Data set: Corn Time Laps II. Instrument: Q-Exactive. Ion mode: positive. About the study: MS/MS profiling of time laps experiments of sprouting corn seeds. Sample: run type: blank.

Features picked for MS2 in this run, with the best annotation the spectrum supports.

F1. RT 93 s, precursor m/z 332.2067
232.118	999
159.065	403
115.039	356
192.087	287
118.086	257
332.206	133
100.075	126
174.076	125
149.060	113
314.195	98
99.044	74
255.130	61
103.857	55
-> Ion C16H30NO6+, likely [M+H]+ of C16H29NO6; structure open. (p = 0.94).
Peak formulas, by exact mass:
- 99.044: C5H7O2+
- 100.075: C5H10NO+
- 115.039: C5H7O3+
- 118.086: C5H12NO2+
- 149.060: C9H9O2+
- 159.065: C7H11O4+
- 174.076: C7H12NO4+
- 192.087: C7H14NO5+
- 232.118: C10H18NO5+
- 314.195: C16H28NO5+ (H2O lost)
- 332.206: precursor

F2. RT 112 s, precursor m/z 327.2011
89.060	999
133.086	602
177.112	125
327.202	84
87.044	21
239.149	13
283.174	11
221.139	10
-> Ion formula C14H31O8+; adduct and structure open. Likely class: Organooxygen compounds. (p = 1.00).
Peak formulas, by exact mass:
- 89.060: C4H9O2+
- 133.086: C6H13O3+
- 177.112: C8H17O4+
- 327.202: precursor

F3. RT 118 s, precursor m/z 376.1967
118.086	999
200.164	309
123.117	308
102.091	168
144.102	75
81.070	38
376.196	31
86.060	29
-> Ion C17H30NO8+, likely [M+H]+ of C17H29NO8; structure open. (p = 0.92).
Peak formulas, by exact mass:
- 102.091: C5H12NO+
- 118.086: C5H12NO2+
- 123.117: C9H15+
- 144.102: C7H14NO2+
- 200.164: C11H22NO2+
- 376.196: precursor

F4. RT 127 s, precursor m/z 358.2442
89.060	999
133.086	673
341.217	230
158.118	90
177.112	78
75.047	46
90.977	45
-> Ion C15H36NO8+, likely [M+NH4]+ of C15H32O8; structure open. Likely class: Organooxygen compounds. (p = 0.98).
Chance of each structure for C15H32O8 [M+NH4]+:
- 0.30 COCCOCCOCCOCCOCCOCCOCCO
- 0.19 OCCCOCCOCCOCCOCCOCCOCCO
- 0.17 CC(O)COCCOCCOCCOCCOCCOCCO
- 0.03 CC(CO)OCCOCCOCCOCCOCCOCCO (in silico)
- 0.31 something else
Peak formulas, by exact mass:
- 89.060: C4H9O2+
- 133.086: C6H13O3+
- 158.118: C8H16NO2+
- 177.112: C8H17O4+
- 341.217: C15H33O8+ (NH3 lost)

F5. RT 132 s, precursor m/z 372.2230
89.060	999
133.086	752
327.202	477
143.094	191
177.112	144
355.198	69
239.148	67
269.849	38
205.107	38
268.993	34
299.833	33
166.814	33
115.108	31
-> Ion C15H34NO9+, likely [M+NH4]+ of C15H30O9; structure open. Likely class: Carboxylic acids and derivatives. (p = 0.93).
Chance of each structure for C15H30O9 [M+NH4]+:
- 0.43 O=C(O)CCOCCOCCOCCOCCOCCOCCO
- 0.09 COC(=O)COCCOCCOCCOCCOCCOCCO
- 0.48 something else
Peak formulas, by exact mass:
- 89.060: C4H9O2+
- 133.086: C6H13O3+
- 177.112: C8H17O4+
- 239.148: C10H23O6+
- 327.202: C14H31O8+ (CH3NO lost)
- 355.198: C15H31O9+ (NH3 lost)

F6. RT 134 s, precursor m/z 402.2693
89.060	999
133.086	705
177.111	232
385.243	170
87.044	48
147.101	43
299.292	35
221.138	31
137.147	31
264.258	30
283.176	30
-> Ion C17H40NO9+, likely [M+NH4]+ of C17H36O9; structure open. Likely class: Organooxygen compounds. (p = 0.97).
Chance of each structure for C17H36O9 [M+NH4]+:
- 0.23 COCCOCCOCCOCCOCCOCCOCCOCCO
- 0.06 OCCOCCOCCOCCCOCCOCCOCCOCCO (in silico)
- 0.03 OCCOCCOCCCOCCOCCOCCOCCOCCO (in silico)
- 0.68 something else
Peak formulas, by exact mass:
- 87.044: C4H7O2+
- 89.060: C4H9O2+
- 133.086: C6H13O3+
- 147.101: C7H15O3+
- 177.111: C8H17O4+
- 385.243: C17H37O9+ (NH3 lost)

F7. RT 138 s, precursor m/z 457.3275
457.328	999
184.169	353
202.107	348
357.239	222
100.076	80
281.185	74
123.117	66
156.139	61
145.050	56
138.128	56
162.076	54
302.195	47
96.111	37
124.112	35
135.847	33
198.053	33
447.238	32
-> Ion C24H45N2O6+, likely [M+H]+ of C24H44N2O6; structure open. (p = 0.96).
Chance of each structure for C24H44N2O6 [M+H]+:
- 0.19 CCON1C(C)(C)CC(OC(=O)CCC(=O)OC2CC(C)(C)N(O)C(C)(C)C2)CC1(C)C
- 0.12 CC1(C)CC(O)CC(C)(C)N1OC(=O)CCCCC(=O)ON1C(C)(C)CC(O)CC1(C)C
- 0.06 CC1(C)CC(OC(=O)CCCCC(=O)OC2CC(C)(C)N(O)C(C)(C)C2)CC(C)(C)N1O
- 0.03 CC1(C)CCCC(OC(=O)CCC(=O)OC2CC(C)(C)N(O)C(C)(C)C2)CC(C)(C)N1O
- 0.60 something else
Peak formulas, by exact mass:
- 100.076: C5H10NO+
- 123.117: C9H15+
- 124.112: C8H14N+
- 138.128: C9H16N+
- 145.050: C6H9O4+
- 156.139: C9H18NO+
- 162.076: C6H12NO4+
- 184.169: C11H22NO+
- 202.107: C9H16NO4+
- 281.185: C15H25N2O3+
- 302.195: C15H28NO5+
- 357.239: C18H33N2O5+
- 457.328: precursor

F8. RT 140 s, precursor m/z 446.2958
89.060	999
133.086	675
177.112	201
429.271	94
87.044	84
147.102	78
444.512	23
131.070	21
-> Ion C19H44NO10+, likely [M+NH4]+ of C19H40O10; structure open. Likely class: Organooxygen compounds. (p = 0.99).
Chance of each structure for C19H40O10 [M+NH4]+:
- 0.27 CC(O)COCCOCCOCCOCCOCCOCCOCCOCCO
- 0.09 CC(CO)OCCOCCOCCOCCOCCOCCOCCOCCO (in silico)
- 0.07 nonaethylene glycol monomethyl ether, COCCOCCOCCOCCOCCOCCOCCOCCOCCO
- 0.04 OCCCOCCOCCOCCOCCOCCOCCOCCOCCO (in silico)
- 0.53 something else
Peak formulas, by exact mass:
- 87.044: C4H7O2+
- 89.060: C4H9O2+
- 133.086: C6H13O3+
- 147.102: C7H15O3+
- 177.112: C8H17O4+
- 429.271: C19H41O10+ (NH3 lost)

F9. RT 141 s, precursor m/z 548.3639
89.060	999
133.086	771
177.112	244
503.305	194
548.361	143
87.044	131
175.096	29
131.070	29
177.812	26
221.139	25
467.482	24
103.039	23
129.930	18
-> Ion C24H54NO12+, likely [M+NH4]+ of C24H50O12; structure open. Likely class: Organooxygen compounds. (p = 0.94).
Chance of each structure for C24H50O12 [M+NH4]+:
- 0.13 CCOCCOCCOCCOCCOCCOCCOCCOCCOCCOCCOCCO (in silico)
- 0.87 something else
Peak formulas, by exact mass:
- 87.044: C4H7O2+
- 89.060: C4H9O2+
- 133.086: C6H13O3+
- 177.112: C8H17O4+
- 503.305: C22H47O12+ (C2H7N lost)
- 548.361: precursor

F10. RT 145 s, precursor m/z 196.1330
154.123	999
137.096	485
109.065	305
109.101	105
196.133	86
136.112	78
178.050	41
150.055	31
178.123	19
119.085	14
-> Ion formula C11H18NO2+; adduct and structure open. (p = 1.00).
Peak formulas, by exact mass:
- 109.065: C7H9O+ (C4H9NO lost)
- 109.101: C8H13+ (C3H5NO2 lost)
- 136.112: C9H14N+ (C2H4O2 lost)
- 137.096: C9H13O+ (C2H5NO lost)
- 154.123: C9H16NO+ (C2H2O lost)
- 196.133: precursor

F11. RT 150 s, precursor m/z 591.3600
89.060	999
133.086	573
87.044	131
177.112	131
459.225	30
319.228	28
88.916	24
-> [M+H]+ of C26H54O14: HO-PEG13-OH, OCCOCCOCCOCCOCCOCCOCCOCCOCCOCCOCCOCCOCCO. Likely class: Organooxygen compounds. (p = 0.97).
Chance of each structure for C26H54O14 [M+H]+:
- 0.97 HO-PEG13-OH, OCCOCCOCCOCCOCCOCCOCCOCCOCCOCCOCCOCCOCCO
- 0.03 something else
Peak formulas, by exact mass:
- 87.044: C4H7O2+
- 89.060: C4H9O2+ from *CCOCCO
- 133.086: C6H13O3+ from *CCOCCOCCO
- 177.112: C8H17O4+ from *CCOCCOCCOCCO

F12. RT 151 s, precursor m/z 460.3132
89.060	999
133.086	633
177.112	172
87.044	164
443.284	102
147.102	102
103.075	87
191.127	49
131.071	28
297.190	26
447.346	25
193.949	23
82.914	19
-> Ion C20H46NO10+, likely [M+NH4]+ of C20H42O10; structure open. Likely class: Organooxygen compounds. (p = 0.96).
Chance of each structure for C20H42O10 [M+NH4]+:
- 0.48 OCCOCCOCCOCCOCCCCOCCOCCOCCOCCO
- 0.08 PEG-10EO, CCOCCOCCOCCOCCOCCOCCOCCOCCOCCO
- 0.44 something else
Peak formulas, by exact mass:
- 87.044: C4H7O2+
- 89.060: C4H9O2+
- 103.075: C5H11O2+
- 133.086: C6H13O3+
- 147.102: C7H15O3+
- 177.112: C8H17O4+
- 191.127: C9H19O4+
- 443.284: C20H43O10+ (NH3 lost)

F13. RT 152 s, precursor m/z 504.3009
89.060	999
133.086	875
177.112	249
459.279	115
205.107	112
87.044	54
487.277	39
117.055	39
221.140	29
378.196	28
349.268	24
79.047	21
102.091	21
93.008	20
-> Ion C21H46NO12+, likely [M+NH4]+ of C21H42O12; structure open. Likely class: Carboxylic acids and derivatives. (p = 0.98).
Chance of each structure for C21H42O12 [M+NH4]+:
- 0.15 O=C(O)CCOCCOCCOCCOCCOCCOCCOCCOCCOCCO
- 0.07 COC(=O)COCCOCCOCCOCCOCCOCCOCCOCCOCCO
- 0.78 something else
Peak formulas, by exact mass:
- 87.044: C4H7O2+
- 89.060: C4H9O2+
- 133.086: C6H13O3+
- 177.112: C8H17O4+
- 205.107: C9H17O5+
- 459.279: C20H43O11+ (CH3NO lost)

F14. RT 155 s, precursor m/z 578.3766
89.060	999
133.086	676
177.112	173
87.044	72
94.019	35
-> Ion C25H56NO13+, likely [M+NH4]+ of C25H52O13; structure open. (p = 0.95).
Chance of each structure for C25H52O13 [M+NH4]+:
- 0.19 COCCOCCOCCOCCOCCOCCOCCOCCOCCOCCOCCOCCO
- 0.11 CC(O)COCCOCCOCCOCCOCCOCCOCCOCCOCCOCCOCCO
- 0.70 something else
Peak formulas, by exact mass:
- 87.044: C4H7O2+
- 89.060: C4H9O2+
- 133.086: C6H13O3+
- 177.112: C8H17O4+

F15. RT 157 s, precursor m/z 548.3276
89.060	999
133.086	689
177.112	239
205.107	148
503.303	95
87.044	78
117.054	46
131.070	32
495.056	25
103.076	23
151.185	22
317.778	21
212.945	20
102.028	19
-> Ion C23H50NO13+, likely [M+NH4]+ of C23H46O13; structure open. Likely class: Carboxylic acids and derivatives. (p = 0.98).
Chance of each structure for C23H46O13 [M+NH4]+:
- 0.20 O=C(O)CCOCCOCCOCCOCCOCCOCCOCCOCCOCCOCCO
- 0.12 COC(=O)COCCOCCOCCOCCOCCOCCOCCOCCOCCOCCO
- 0.11 O=COCCOCCOCCOCCOCCOCCOCCOCCOCCOCCOCCO (in silico)
- 0.57 something else
Peak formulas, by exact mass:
- 87.044: C4H7O2+
- 89.060: C4H9O2+
- 117.054: C5H9O3+
- 133.086: C6H13O3+
- 177.112: C8H17O4+
- 205.107: C9H17O5+
- 503.303: C22H47O12+ (CH3NO lost)

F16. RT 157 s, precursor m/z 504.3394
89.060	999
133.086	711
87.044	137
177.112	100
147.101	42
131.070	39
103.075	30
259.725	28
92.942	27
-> Ion C22H50NO11+, likely [M+NH4]+ of C22H46O11; structure open. Likely class: Organooxygen compounds. (p = 0.96).
Chance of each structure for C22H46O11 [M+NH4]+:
- 0.50 CCOCCOCCOCCOCCOCCOCCOCCOCCOCCOCCO
- 0.04 CCC(O)COCCOCCOCCOCCOCCOCCOCCOCCOCCO
- 0.46 something else
Peak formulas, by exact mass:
- 87.044: C4H7O2+
- 89.060: C4H9O2+
- 133.086: C6H13O3+
- 147.101: C7H15O3+
- 177.112: C8H17O4+

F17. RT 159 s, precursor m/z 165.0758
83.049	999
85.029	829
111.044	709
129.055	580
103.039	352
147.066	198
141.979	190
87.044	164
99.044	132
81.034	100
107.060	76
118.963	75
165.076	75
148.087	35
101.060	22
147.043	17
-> Ion formula C6H13O5+; adduct and structure open. (p = 1.00).
Peak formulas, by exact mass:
- 81.034: C5H5O+ (CH8O4 lost)
- 83.049: C5H7O+ (CH6O4 lost)
- 85.029: C4H5O2+ (C2H8O3 lost)
- 87.044: C4H7O2+ (C2H6O3 lost)
- 99.044: C5H7O2+ (CH6O3 lost)
- 103.039: C4H7O3+ (C2H6O2 lost)
- 111.044: C6H7O2+ (3 H2O lost)
- 129.055: C6H9O3+ (2 H2O lost)
- 147.066: C6H11O4+ (H2O lost)
- 165.076: precursor

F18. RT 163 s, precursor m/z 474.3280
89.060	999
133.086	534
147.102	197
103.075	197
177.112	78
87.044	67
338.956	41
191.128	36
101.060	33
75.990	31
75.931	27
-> Ion C21H48NO10+, likely [M+NH4]+ of C21H44O10; structure open. Likely class: Organooxygen compounds. (p = 0.99).
Chance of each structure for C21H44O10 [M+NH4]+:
- 0.12 CCOCCOCCOCCOCCOCCOCCOCCOCCOCCOC
- 0.88 something else
Peak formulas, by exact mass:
- 87.044: C4H7O2+
- 89.060: C4H9O2+
- 103.075: C5H11O2+
- 133.086: C6H13O3+
- 147.102: C7H15O3+
- 177.112: C8H17O4+

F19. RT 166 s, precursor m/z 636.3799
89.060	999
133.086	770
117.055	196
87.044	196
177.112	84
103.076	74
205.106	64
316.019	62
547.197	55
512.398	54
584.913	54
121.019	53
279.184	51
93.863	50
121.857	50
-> Ion C27H58NO15+, likely [M+NH4]+ of C27H54O15; structure open. Likely class: Carboxylic acids and derivatives. (p = 0.95).
Chance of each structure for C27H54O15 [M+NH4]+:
- 0.18 O=C(O)CCOCCOCCOCCOCCOCCOCCOCCOCCOCCOCCOCCOCCO
- 0.13 COC(=O)COCCOCCOCCOCCOCCOCCOCCOCCOCCOCCOCCOCCO
- 0.05 O=COCCOCCOCCOCCOCCOCCOCCOCCOCCOCCOCCOCCOCCO (in silico)
- 0.64 something else
Peak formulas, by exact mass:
- 87.044: C4H7O2+
- 89.060: C4H9O2+
- 103.076: C5H11O2+
- 117.055: C5H9O3+
- 133.086: C6H13O3+
- 177.112: C8H17O4+
- 205.106: C9H17O5+

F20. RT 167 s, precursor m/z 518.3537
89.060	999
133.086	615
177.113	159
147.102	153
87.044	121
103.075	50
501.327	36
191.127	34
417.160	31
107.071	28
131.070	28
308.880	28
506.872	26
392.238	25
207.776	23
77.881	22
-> Ion C23H52NO11+, likely [M+NH4]+ of C23H48O11; structure open. Likely class: Organooxygen compounds. (p = 0.96).
Peak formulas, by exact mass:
- 87.044: C4H7O2+
- 89.060: C4H9O2+
- 103.075: C5H11O2+
- 133.086: C6H13O3+
- 147.102: C7H15O3+
- 177.113: C8H17O4+

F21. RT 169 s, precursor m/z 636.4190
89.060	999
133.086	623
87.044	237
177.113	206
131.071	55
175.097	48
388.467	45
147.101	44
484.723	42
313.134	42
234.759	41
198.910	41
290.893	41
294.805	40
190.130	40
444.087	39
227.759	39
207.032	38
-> Ion C28H62NO14+, likely [M+NH4]+ of C28H58O14; structure open. Likely class: Organooxygen compounds. (p = 0.91).
Chance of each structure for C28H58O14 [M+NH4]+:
- 0.19 CCOCCOCCOCCOCCOCCOCCOCCOCCOCCOCCOCCOCCOCCO
- 0.13 OCCOCCOCCOCCOCCOCCOCCCCOCCOCCOCCOCCOCCOCCO (in silico)
- 0.68 something else
Peak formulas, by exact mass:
- 87.044: C4H7O2+
- 89.060: C4H9O2+
- 131.071: C6H11O3+
- 133.086: C6H13O3+
- 147.101: C7H15O3+
- 175.097: C8H15O4+
- 177.113: C8H17O4+

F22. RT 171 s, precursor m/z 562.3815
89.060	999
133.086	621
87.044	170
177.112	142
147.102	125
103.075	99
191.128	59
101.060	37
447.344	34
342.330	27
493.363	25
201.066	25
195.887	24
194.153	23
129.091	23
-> Ion C25H56NO12+, likely [M+NH4]+ of C25H52O12; structure open. Likely class: Organooxygen compounds. (p = 0.98).
Chance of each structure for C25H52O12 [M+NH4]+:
- 0.06 CC(C)OCCOCCOCCOCCOCCOCCOCCOCCOCCOCCOCCO
- 0.05 CCOCCOCCOCCOCCOCCOCCOCCOCCOCCOCCOCCOC
- 0.04 CC(COCCOCCOCCOCCOCCO)OCC(C)OCC(C)OCCOCCOCCO (in silico)
- 0.85 something else
Peak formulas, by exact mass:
- 87.044: C4H7O2+
- 89.060: C4H9O2+
- 103.075: C5H11O2+
- 133.086: C6H13O3+
- 147.102: C7H15O3+
- 177.112: C8H17O4+
- 191.128: C9H19O4+

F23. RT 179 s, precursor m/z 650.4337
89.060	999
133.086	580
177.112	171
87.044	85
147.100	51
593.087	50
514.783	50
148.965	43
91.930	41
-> Ion C29H64NO14+, likely [M+NH4]+ of C29H60O14; structure open. Likely class: Organooxygen compounds. (p = 0.91).
Peak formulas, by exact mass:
- 87.044: C4H7O2+
- 89.060: C4H9O2+
- 133.086: C6H13O3+
- 177.112: C8H17O4+

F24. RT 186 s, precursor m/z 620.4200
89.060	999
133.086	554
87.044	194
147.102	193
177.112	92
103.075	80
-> Ion C28H62NO13+, likely [M+NH4]+ of C28H58O13; structure open. Likely class: Organooxygen compounds. (p = 0.96).
Peak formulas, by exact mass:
- 87.044: C4H7O2+
- 89.060: C4H9O2+
- 103.075: C5H11O2+
- 133.086: C6H13O3+
- 147.102: C7H15O3+
- 177.112: C8H17O4+

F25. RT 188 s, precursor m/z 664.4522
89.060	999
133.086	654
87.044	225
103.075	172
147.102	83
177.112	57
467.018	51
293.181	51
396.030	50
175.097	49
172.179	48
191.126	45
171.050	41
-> Ion C30H66NO14+, likely [M+NH4]+ of C30H62O14; structure open. Likely class: Organooxygen compounds. (p = 0.96).
Peak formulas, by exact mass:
- 87.044: C4H7O2+
- 89.060: C4H9O2+
- 103.075: C5H11O2+
- 133.086: C6H13O3+
- 147.102: C7H15O3+
- 171.050: C4H11O7+
- 175.097: C8H15O4+
- 177.112: C8H17O4+

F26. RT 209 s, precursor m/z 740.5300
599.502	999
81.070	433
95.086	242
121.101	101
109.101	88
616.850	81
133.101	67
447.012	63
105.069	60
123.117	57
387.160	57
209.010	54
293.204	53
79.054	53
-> Ion formula C41H75NO8P+; adduct and structure open. Likely class: Glycerophospholipids. (p = 1.00).
Peak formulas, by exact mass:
- 79.054: C6H7+
- 81.070: C6H9+
- 95.086: C7H11+
- 105.069: C8H9+
- 109.101: C8H13+
- 121.101: C9H13+
- 123.117: C9H15+
- 133.101: C10H13+
- 599.502: C39H67O4+

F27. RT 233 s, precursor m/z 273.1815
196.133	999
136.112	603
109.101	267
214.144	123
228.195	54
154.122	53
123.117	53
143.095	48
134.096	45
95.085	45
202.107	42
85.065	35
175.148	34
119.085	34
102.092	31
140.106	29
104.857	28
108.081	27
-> Ion C13H25N2O4+, likely [M+NH4]+ of C13H21NO4; structure open. (p = 0.95).
Peak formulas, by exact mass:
- 95.085: C7H11+
- 109.101: C8H13+
- 123.117: C9H15+
- 134.096: C9H12N+
- 136.112: C9H14N+
- 154.122: C9H16NO+
- 196.133: C11H18NO2+ (C2H7NO2 lost)
- 202.107: C9H16NO4+ (C4H9N lost)
- 214.144: C11H20NO3+ (C2H5NO lost)

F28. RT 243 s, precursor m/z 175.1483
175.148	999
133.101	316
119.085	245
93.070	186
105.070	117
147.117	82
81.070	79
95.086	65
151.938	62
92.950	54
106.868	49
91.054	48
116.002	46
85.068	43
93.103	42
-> Ion formula C13H19+; adduct and structure open. (p = 1.00).
Chance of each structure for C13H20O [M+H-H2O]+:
- 0.12 2,5,5-trimethyl-1,3,6,7-tetrahydronaphthalen-2-ol, CC1(O)CC=C2C(=CCCC2(C)C)C1
- 0.03 CC1=CC2=CC(O)CC(C)(C)C2CC1 (in silico)
- 0.85 something else
Peak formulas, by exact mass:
- 81.070: C6H9+ (C7H10 lost)
- 91.054: C7H7+ (C6H12 lost)
- 93.070: C7H9+ (C6H10 lost)
- 95.086: C7H11+ (C6H8 lost)
- 105.070: C8H9+ (C5H10 lost)
- 119.085: C9H11+ (C4H8 lost)
- 133.101: C10H13+ (C3H6 lost)
- 147.117: C11H15+ (C2H4 lost)
- 175.148: precursor

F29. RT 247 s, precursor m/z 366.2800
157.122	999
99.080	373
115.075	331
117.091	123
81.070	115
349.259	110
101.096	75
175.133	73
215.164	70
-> No annotation.
